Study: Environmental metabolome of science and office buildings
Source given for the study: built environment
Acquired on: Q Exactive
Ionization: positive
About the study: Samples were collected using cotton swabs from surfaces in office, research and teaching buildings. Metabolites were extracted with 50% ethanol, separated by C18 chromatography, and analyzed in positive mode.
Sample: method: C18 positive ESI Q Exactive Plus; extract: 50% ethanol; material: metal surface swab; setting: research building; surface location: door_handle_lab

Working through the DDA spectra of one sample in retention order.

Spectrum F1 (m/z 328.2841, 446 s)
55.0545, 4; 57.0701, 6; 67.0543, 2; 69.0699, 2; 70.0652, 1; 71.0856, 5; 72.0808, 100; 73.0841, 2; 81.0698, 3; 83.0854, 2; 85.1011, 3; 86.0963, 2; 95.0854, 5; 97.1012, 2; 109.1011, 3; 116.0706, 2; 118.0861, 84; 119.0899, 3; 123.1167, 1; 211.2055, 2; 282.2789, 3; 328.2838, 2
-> C19H38NO3+; most likely C19H37NO3 as [M+H]+. No structure assigned. Confidence 0.98.
Assigned peaks: m/z 55.0545 C4H7+; m/z 57.0701 C4H9+; m/z 71.0856 C5H11+; m/z 72.0808 C4H10N+; m/z 95.0854 C7H11+; m/z 118.0861 C5H12NO2+; m/z 328.2838 precursor

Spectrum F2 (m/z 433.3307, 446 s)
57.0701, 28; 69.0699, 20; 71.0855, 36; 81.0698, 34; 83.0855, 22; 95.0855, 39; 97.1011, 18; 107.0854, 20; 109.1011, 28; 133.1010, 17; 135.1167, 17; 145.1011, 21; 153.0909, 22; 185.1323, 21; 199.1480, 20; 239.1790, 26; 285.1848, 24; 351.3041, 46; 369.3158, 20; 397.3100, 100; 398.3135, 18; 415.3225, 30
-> Level 3: related to the [M+H]+ ion of cholestan-6-oxo-3,5-diol (LMST01010126), CC(C)CCCC(C)C1CCC2C3CC(=O)C4(O)CC(O)CCC4(C)C3CCC12C, with +O -H2 (+13.9793 Da). That gives C27H44O4 ([M+H]+). The scaffold is a hypothesis.
Assigned peaks: m/z 57.0701 C4H9+; m/z 69.0699 C5H9+; m/z 71.0855 C5H11+; m/z 81.0698 C6H9+; m/z 83.0855 C6H11+; m/z 95.0855 C7H11+; m/z 97.1011 C7H13+; m/z 107.0854 C8H11+; m/z 109.1011 C8H13+; m/z 133.1010 C10H13+; m/z 135.1167 C10H15+; m/z 145.1011 C11H13+; m/z 185.1323 C14H17+; m/z 199.1480 C15H19+; m/z 369.3158 C26H41O+; m/z 397.3100 C27H41O2+

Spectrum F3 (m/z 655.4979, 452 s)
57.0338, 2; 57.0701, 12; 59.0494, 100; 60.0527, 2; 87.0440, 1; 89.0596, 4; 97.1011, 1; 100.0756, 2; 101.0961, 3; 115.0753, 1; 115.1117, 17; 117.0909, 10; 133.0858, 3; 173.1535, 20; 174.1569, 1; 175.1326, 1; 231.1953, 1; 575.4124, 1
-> The ion is C34H71O11+. Confidence 0.98.
Assigned peaks: m/z 57.0701 C4H9+; m/z 59.0494 C3H7O+; m/z 89.0596 C4H9O2+; m/z 115.1117 C7H15O+; m/z 117.0909 C6H13O2+; m/z 173.1535 C10H21O2+

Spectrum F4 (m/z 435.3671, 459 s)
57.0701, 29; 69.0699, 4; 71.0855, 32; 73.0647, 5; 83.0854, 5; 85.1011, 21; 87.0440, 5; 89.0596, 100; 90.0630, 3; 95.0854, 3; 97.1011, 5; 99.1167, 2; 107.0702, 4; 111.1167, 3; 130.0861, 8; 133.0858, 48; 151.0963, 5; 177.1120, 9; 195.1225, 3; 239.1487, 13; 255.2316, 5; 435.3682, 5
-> The ion is C24H51O6+. Confidence 1.00.
Assigned peaks: m/z 57.0701 C4H9+; m/z 69.0699 C5H9+; m/z 71.0855 C5H11+; m/z 73.0647 C4H9O+; m/z 83.0854 C6H11+; m/z 85.1011 C6H13+; m/z 87.0440 C4H7O2+; m/z 97.1011 C7H13+; m/z 151.0963 C6H15O4+; m/z 239.1487 C10H23O6+; m/z 435.3682 precursor

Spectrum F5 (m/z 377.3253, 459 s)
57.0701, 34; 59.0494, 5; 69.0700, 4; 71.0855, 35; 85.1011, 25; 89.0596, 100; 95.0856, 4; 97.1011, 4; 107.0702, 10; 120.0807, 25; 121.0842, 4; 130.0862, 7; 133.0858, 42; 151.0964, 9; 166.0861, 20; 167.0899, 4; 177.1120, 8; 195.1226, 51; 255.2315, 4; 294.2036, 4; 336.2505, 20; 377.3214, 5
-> Level 4: C21H44O5 | [M+H]+.
Assigned peaks: m/z 57.0701 C4H9+; m/z 59.0494 C3H7O+; m/z 69.0700 C5H9+; m/z 71.0855 C5H11+; m/z 85.1011 C6H13+; m/z 97.1011 C7H13+; m/z 107.0702 C4H11O3+; m/z 151.0964 C6H15O4+; m/z 195.1226 C8H19O5+; m/z 377.3214 precursor

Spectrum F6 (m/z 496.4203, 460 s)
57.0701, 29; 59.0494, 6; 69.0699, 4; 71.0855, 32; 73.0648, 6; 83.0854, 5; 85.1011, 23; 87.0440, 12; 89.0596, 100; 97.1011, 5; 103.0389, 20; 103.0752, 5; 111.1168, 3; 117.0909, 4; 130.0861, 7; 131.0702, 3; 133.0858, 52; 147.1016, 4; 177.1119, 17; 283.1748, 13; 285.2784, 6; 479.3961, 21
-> C26H58NO7+; most likely C26H54O7 as [M+NH4]+. No structure assigned. Confidence 0.98.
Assigned peaks: m/z 57.0701 C4H9+; m/z 59.0494 C3H7O+; m/z 69.0699 C5H9+; m/z 71.0855 C5H11+; m/z 73.0648 C4H9O+; m/z 83.0854 C6H11+; m/z 85.1011 C6H13+; m/z 87.0440 C4H7O2+; m/z 97.1011 C7H13+; m/z 103.0389 C4H7O3+; m/z 103.0752 C5H11O2+; m/z 283.1748 C12H27O7+
Structure candidates for C26H54O7 [M+NH4]+, most likely first: 48% 3,6,9,12,15,18-Hexaoxadotriacontan-1-ol, CCCCCCCCCCCCCCOCCOCCOCCOCCOCCOCCO; 52% not listed

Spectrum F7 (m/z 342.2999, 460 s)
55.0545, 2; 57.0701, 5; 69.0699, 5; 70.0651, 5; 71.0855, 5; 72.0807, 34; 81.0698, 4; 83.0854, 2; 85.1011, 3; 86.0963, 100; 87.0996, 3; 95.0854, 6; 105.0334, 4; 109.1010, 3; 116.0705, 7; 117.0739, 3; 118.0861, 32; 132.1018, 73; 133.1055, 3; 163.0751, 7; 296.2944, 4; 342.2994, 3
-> Tentative: Leu-C14:0 (C20H39NO3, [M+H]+), CCCCCCCCCCCCCC(=O)NC(CC(C)C)C(=O)O, or a close isomer. Chain, branch and double-bond positions are not determined.
Assigned peaks: m/z 81.0698 C6H9+; m/z 85.1011 C6H13+; m/z 86.0963 C5H12N+; m/z 95.0854 C7H11+; m/z 109.1010 C8H13+; m/z 118.0861 C5H12NO2+; m/z 132.1018 C6H14NO2+; m/z 296.2944 C19H38NO+; m/z 342.2994 precursor

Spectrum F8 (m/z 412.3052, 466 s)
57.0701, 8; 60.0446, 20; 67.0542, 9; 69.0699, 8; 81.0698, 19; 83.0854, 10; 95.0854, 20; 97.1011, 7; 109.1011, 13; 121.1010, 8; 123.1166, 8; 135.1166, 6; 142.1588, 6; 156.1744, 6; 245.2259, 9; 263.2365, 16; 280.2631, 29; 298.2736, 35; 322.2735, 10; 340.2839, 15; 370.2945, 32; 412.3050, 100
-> Best ion formula, uncertain: C23H42NO5+. Confidence 0.79.
Assigned peaks: m/z 57.0701 C4H9+; m/z 60.0446 C2H6NO+; m/z 67.0542 C5H7+; m/z 69.0699 C5H9+; m/z 81.0698 C6H9+; m/z 83.0854 C6H11+; m/z 95.0854 C7H11+; m/z 97.1011 C7H13+; m/z 109.1011 C8H13+; m/z 121.1010 C9H13+; m/z 123.1166 C9H15+; m/z 135.1166 C10H15+; m/z 142.1588 C9H20N+; m/z 156.1744 C10H22N+; m/z 245.2259 C18H29+; m/z 263.2365 C18H31O+; m/z 280.2631 C18H34NO+; m/z 298.2736 C18H36NO2+; m/z 322.2735 C20H36NO2+; m/z 340.2839 C20H38NO3+; m/z 370.2945 C21H40NO4+; m/z 412.3050 precursor

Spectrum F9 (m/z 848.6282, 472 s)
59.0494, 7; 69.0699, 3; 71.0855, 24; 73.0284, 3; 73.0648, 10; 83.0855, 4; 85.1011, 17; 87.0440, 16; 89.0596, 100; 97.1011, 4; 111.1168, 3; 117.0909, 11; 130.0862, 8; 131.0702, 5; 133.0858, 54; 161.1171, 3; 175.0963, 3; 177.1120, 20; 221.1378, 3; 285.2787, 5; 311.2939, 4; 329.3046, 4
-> C42H90NO15+; most likely C42H86O15 as [M+NH4]+. No structure assigned. Confidence 0.94.
Assigned peaks: m/z 59.0494 C3H7O+; m/z 71.0855 C5H11+; m/z 73.0648 C4H9O+; m/z 83.0855 C6H11+; m/z 85.1011 C6H13+; m/z 87.0440 C4H7O2+; m/z 89.0596 C4H9O2+; m/z 97.1011 C7H13+; m/z 117.0909 C6H13O2+; m/z 131.0702 C6H11O3+; m/z 133.0858 C6H13O3+; m/z 177.1120 C8H17O4+; m/z 285.2787 C18H37O2+; m/z 311.2939 C20H39O2+
Structure candidates for C42H86O15 [M+NH4]+, most likely first: 30% CCCCCCCCCCCCCCOCCOCCOCCOCCOCCOCCOCCOCCOCCOCCOCCOCCOCCOCCO; 70% not listed

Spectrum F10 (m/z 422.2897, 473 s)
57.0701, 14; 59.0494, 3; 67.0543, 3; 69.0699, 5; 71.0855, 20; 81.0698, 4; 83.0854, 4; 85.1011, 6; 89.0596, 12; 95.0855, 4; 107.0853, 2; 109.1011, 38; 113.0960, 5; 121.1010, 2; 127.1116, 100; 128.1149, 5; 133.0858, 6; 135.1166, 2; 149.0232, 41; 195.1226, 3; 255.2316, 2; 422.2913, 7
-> The ion is C24H40NO5+. Confidence 0.94.
Assigned peaks: m/z 57.0701 C4H9+; m/z 69.0699 C5H9+; m/z 71.0855 C5H11+; m/z 81.0698 C6H9+; m/z 83.0854 C6H11+; m/z 85.1011 C6H13+; m/z 95.0855 C7H11+; m/z 109.1011 C8H13+; m/z 113.0960 C7H13O+; m/z 127.1116 C8H15O+; m/z 149.0232 C8H5O3+; m/z 422.2913 precursor

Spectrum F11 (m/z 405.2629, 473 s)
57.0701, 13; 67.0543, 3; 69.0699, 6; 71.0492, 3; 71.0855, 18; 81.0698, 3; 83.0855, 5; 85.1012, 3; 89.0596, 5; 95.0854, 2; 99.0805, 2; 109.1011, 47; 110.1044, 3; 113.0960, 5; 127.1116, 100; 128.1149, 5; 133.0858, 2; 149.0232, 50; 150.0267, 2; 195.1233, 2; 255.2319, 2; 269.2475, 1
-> C24H37O5+; most likely C24H36O5 as [M+H]+. No structure assigned. Confidence 0.94.
Assigned peaks: m/z 57.0701 C4H9+; m/z 69.0699 C5H9+; m/z 71.0855 C5H11+; m/z 83.0855 C6H11+; m/z 109.1011 C8H13+; m/z 113.0960 C7H13O+; m/z 127.1116 C8H15O+; m/z 149.0232 C8H5O3+

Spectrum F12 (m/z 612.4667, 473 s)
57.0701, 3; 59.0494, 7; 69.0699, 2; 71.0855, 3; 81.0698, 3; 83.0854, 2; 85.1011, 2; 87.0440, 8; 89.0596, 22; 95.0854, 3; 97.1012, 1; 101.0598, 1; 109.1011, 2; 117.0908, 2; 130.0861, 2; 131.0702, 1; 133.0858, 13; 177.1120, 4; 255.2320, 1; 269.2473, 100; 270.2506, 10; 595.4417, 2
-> C31H66NO10+; most likely C31H62O10 as [M+NH4]+. No structure assigned. Confidence 0.98.
Assigned peaks: m/z 59.0494 C3H7O+; m/z 87.0440 C4H7O2+; m/z 89.0596 C4H9O2+; m/z 133.0858 C6H13O3+; m/z 177.1120 C8H17O4+; m/z 269.2473 C17H33O2+
Structure candidates for C31H62O10 [M+NH4]+, most likely first: 17% CCCCCCCCCCCCCCC(=O)OCCOCCOCCOCCOCCOCCOCCOCCO (in silico); 3% CC(C)CCCCCCCCCCCC(=O)OCCOCCOCCOCCOCCOCCOCCOCCO (in silico); 80% not listed

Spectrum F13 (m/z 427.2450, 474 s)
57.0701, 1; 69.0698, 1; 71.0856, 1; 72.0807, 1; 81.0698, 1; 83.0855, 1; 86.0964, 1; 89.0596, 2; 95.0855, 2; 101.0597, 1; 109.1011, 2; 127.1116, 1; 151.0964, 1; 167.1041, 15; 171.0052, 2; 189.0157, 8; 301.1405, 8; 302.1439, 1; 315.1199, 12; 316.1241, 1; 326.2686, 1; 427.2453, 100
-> C24H36NaO5+; most likely C24H36O5 as [M+Na]+. No structure assigned. Confidence 0.95.
Assigned peaks: m/z 57.0701 C4H9+; m/z 69.0698 C5H9+; m/z 71.0856 C5H11+; m/z 81.0698 C6H9+; m/z 83.0855 C6H11+; m/z 95.0855 C7H11+; m/z 101.0597 C5H9O2+; m/z 109.1011 C8H13+; m/z 127.1116 C8H15O+; m/z 151.0964 C6H15O4+; m/z 167.1041 C8H16NaO2+; m/z 189.0157 C8H6NaO4+; m/z 301.1405 C16H22NaO4+; m/z 315.1199 C16H20NaO5+; m/z 427.2453 precursor
Structure candidates for C24H36O5 [M+Na]+, most likely first: 8% CCCCC(CC)COC(=O)c1ccccc1C(=O)OCC(CC)CCC(C)=O (in silico); 5% 2-O-octanoyl 1-O-octyl benzene-1,2-dicarboxylate, CCCCCCCCOC(=O)c1ccccc1C(=O)OC(=O)CCCCCCC; 87% not listed

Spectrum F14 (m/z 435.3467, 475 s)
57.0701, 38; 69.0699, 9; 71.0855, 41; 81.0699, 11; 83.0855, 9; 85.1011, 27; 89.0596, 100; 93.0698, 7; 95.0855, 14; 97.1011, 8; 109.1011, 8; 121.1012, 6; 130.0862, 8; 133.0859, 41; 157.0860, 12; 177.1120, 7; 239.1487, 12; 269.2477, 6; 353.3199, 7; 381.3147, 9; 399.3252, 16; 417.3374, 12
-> The ion is C27H47O4+. Confidence 1.00.
Assigned peaks: m/z 57.0701 C4H9+; m/z 69.0699 C5H9+; m/z 71.0855 C5H11+; m/z 81.0699 C6H9+; m/z 83.0855 C6H11+; m/z 85.1011 C6H13+; m/z 93.0698 C7H9+; m/z 95.0855 C7H11+; m/z 97.1011 C7H13+; m/z 109.1011 C8H13+; m/z 121.1012 C9H13+; m/z 157.0860 C8H13O3+; m/z 269.2477 C17H33O2+; m/z 353.3199 C26H41+; m/z 381.3147 C27H41O+; m/z 399.3252 C27H43O2+; m/z 417.3374 C27H45O3+
Structure candidates for C27H46O4 [M+H]+, most likely first: 5% cholest-7-en-3beta,5alpha,6alpha,9alpha-tetrol, CC(C)CCCC(C)C1CCC2C3=CC(O)C4(O)CC(O)CCC4(C)C3(O)CCC21C; 4% CC(C)CCCC(C)C1CCC2C3CC(=O)OC4(O)CC(O)CCC4(C)C3CCC12C (in silico); 4% CC(C)CCCC(C)C1CCC2C3OC(=O)CC4C(O)C(O)CCC4(C)C3CCC12C; 87% not listed

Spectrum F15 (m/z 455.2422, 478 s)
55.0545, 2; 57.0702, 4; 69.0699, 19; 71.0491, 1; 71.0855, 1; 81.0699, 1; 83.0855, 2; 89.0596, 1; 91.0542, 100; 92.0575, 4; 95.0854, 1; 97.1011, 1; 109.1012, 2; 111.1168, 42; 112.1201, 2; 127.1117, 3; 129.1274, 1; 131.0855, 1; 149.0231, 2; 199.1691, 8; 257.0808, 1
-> The ion is C27H35O6+. Confidence 0.93.
Assigned peaks: m/z 69.0699 C5H9+; m/z 91.0542 C7H7+; m/z 111.1168 C8H15+; m/z 199.1691 C12H23O2+

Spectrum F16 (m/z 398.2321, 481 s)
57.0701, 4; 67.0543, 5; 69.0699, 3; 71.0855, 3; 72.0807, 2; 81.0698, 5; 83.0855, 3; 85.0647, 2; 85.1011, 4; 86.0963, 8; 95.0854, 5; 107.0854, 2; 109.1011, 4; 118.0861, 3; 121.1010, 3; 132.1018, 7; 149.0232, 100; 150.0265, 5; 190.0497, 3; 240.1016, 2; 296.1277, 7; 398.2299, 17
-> The ion is C24H32NO4+. Confidence 0.99.
Assigned peaks: m/z 57.0701 C4H9+; m/z 67.0543 C5H7+; m/z 81.0698 C6H9+; m/z 85.1011 C6H13+; m/z 86.0963 C5H12N+; m/z 95.0854 C7H11+; m/z 132.1018 C6H14NO2+; m/z 149.0232 C8H5O3+; m/z 296.1277 C18H18NO3+; m/z 398.2299 precursor

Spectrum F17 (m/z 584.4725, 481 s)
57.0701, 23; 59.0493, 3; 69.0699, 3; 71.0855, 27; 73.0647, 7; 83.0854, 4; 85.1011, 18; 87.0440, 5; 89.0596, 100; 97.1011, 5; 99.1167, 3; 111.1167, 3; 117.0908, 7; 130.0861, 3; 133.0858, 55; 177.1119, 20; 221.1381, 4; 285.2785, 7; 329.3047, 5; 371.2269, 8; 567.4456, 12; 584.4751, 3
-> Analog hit: Polidocanol | CCCCCCCCCCCCOCCOCCOCCOCCOCCOCCOCCOCCOCCO | [M+NH4]+ | delta -15.9949 | -O. That gives C30H62O9 ([M+NH4]+). Most simply one oxygen fewer (a deoxy form), position undetermined. The scaffold is a hypothesis.
Assigned peaks: m/z 57.0701 C4H9+; m/z 69.0699 C5H9+; m/z 71.0855 C5H11+; m/z 73.0647 C4H9O+; m/z 83.0854 C6H11+; m/z 85.1011 C6H13+; m/z 87.0440 C4H7O2+; m/z 89.0596 C4H9O2+; m/z 97.1011 C7H13+; m/z 99.1167 C7H15+; m/z 111.1167 C8H15+; m/z 117.0908 C6H13O2+; m/z 133.0858 C6H13O3+; m/z 177.1119 C8H17O4+; m/z 221.1381 C10H21O5+; m/z 285.2785 C18H37O2+; m/z 567.4456 C30H63O9+; m/z 584.4751 precursor

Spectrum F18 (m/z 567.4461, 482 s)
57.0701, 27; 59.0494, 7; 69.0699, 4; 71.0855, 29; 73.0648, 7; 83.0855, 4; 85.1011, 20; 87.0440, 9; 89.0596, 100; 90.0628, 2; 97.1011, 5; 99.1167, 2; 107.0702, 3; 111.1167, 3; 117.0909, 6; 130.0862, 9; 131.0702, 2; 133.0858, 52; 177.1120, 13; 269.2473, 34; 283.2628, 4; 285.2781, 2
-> The ion is C30H63O9+. Confidence 1.00.
Assigned peaks: m/z 57.0701 C4H9+; m/z 59.0494 C3H7O+; m/z 71.0855 C5H11+; m/z 73.0648 C4H9O+; m/z 83.0855 C6H11+; m/z 85.1011 C6H13+; m/z 87.0440 C4H7O2+; m/z 89.0596 C4H9O2+; m/z 97.1011 C7H13+; m/z 117.0909 C6H13O2+; m/z 133.0858 C6H13O3+; m/z 177.1120 C8H17O4+; m/z 269.2473 C17H33O2+

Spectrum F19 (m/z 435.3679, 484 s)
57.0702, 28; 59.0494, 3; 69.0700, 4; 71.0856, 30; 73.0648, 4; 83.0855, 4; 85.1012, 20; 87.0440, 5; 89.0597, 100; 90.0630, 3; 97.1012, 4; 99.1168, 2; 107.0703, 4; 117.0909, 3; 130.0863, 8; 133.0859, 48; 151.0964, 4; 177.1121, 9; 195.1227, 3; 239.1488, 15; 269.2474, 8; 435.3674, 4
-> The ion is C24H51O6+. Confidence 1.00.
Assigned peaks: m/z 57.0702 C4H9+; m/z 71.0856 C5H11+; m/z 85.1012 C6H13+; m/z 87.0440 C4H7O2+; m/z 151.0964 C6H15O4+; m/z 239.1488 C10H23O6+; m/z 435.3674 precursor

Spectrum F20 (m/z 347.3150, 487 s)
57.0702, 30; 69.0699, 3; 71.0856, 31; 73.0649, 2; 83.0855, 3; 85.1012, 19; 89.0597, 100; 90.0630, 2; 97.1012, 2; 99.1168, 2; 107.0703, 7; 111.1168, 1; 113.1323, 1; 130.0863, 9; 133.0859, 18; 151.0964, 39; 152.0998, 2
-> The ion is C20H43O4+. Confidence 1.00.
Assigned peaks: m/z 57.0702 C4H9+; m/z 71.0856 C5H11+; m/z 85.1012 C6H13+; m/z 107.0703 C4H11O3+; m/z 151.0964 C6H15O4+

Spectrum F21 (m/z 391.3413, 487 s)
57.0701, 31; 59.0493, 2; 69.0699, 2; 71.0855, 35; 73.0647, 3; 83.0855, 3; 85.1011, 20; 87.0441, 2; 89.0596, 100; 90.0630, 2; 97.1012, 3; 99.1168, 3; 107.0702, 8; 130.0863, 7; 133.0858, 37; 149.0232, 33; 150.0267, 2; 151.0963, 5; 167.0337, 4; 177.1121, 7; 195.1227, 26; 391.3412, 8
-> The ion is C22H47O5+. Confidence 1.00.
Assigned peaks: m/z 57.0701 C4H9+; m/z 71.0855 C5H11+; m/z 85.1011 C6H13+; m/z 107.0702 C4H11O3+; m/z 151.0963 C6H15O4+; m/z 195.1227 C8H19O5+; m/z 391.3412 precursor

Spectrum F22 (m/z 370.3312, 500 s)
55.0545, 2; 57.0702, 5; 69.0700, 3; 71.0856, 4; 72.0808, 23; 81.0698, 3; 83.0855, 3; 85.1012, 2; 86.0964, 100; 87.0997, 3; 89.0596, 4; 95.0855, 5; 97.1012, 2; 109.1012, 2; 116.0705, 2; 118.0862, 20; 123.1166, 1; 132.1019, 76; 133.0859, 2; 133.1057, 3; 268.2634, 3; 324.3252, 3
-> C22H44NO3+; most likely C22H43NO3 as [M+H]+. No structure assigned. Confidence 0.98.
Assigned peaks: m/z 57.0702 C4H9+; m/z 71.0856 C5H11+; m/z 72.0808 C4H10N+; m/z 86.0964 C5H12N+; m/z 95.0855 C7H11+; m/z 118.0862 C5H12NO2+; m/z 132.1019 C6H14NO2+
Structure candidates for C22H43NO3 [M+H]+, most likely first: 30% Leu-C16:0, CCCCCCCCCCCCCCCC(=O)NC(CC(C)C)C(=O)O; 9% N-Palmitoyl isoleucine, CCCCCCCCCCCCCCCC(=O)NC(C(=O)O)C(C)CC; 61% not listed

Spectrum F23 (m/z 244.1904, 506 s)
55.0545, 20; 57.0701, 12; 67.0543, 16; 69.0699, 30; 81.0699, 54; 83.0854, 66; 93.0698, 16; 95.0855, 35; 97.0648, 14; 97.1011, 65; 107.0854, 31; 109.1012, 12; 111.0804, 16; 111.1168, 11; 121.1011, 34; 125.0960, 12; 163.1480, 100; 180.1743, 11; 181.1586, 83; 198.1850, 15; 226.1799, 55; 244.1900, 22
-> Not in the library, but it fragments like Brassylic acid (O=C(O)CCCCCCCCCCCC(=O)O) offset by -0.9840 = +HN -O. Formula C13H25NO3, [M+H]+. Likely change: O replaced by NH (such as acid to amide). Treat the relationship as a lead only.
Assigned peaks: m/z 55.0545 C4H7+; m/z 57.0701 C4H9+; m/z 67.0543 C5H7+; m/z 69.0699 C5H9+; m/z 81.0699 C6H9+; m/z 83.0854 C6H11+; m/z 93.0698 C7H9+; m/z 95.0855 C7H11+; m/z 97.0648 C6H9O+; m/z 97.1011 C7H13+; m/z 107.0854 C8H11+; m/z 109.1012 C8H13+; m/z 111.0804 C7H11O+; m/z 121.1011 C9H13+; m/z 125.0960 C8H13O+; m/z 163.1480 C12H19+; m/z 180.1743 C12H22N+; m/z 181.1586 C12H21O+; m/z 198.1850 C12H24NO+; m/z 226.1799 C13H24NO2+; m/z 244.1900 precursor

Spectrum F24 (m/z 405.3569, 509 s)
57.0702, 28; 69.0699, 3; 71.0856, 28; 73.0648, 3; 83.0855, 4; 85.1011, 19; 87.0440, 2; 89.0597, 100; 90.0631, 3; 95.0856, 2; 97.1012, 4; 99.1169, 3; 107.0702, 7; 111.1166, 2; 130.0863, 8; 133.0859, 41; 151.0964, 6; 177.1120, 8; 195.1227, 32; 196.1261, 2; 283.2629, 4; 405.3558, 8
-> C23H49O5+; most likely C23H48O5 as [M+H]+. No structure assigned. Confidence 0.99.
Assigned peaks: m/z 57.0702 C4H9+; m/z 71.0856 C5H11+; m/z 85.1011 C6H13+; m/z 107.0702 C4H11O3+; m/z 151.0964 C6H15O4+; m/z 195.1227 C8H19O5+; m/z 405.3558 precursor
Structure candidates for C23H48O5 [M+H]+, most likely first: 30% 2-[2-[2-(2-pentadecoxyethoxy)ethoxy]ethoxy]ethanol, CCCCCCCCCCCCCCCOCCOCCOCCOCCO; 4% CC(C)CCCC(C)CCCC(C)CCOCCOCCOCCOCCO; 66% not listed

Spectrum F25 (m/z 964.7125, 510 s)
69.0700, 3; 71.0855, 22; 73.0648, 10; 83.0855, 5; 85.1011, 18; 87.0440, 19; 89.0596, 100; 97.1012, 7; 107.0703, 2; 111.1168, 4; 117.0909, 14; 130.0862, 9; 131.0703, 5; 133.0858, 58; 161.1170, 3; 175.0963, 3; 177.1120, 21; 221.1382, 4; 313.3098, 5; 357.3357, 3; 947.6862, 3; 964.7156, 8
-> C48H102NO17+; most likely C48H98O17 as [M+NH4]+. No structure assigned. Confidence 0.97.
Assigned peaks: m/z 71.0855 C5H11+; m/z 73.0648 C4H9O+; m/z 83.0855 C6H11+; m/z 85.1011 C6H13+; m/z 87.0440 C4H7O2+; m/z 89.0596 C4H9O2+; m/z 97.1012 C7H13+; m/z 117.0909 C6H13O2+; m/z 131.0703 C6H11O3+; m/z 133.0858 C6H13O3+; m/z 177.1120 C8H17O4+; m/z 221.1382 C10H21O5+; m/z 313.3098 C20H41O2+; m/z 964.7156 precursor
Structure candidates for C48H98O17 [M+NH4]+, most likely first: 30% CCCCCCCCCCCCCCCCOCCOCCOCCOCCOCCOCCOCCOCCOCCOCCOCCOCCOCCOCCOCCOCCO; 70% not listed
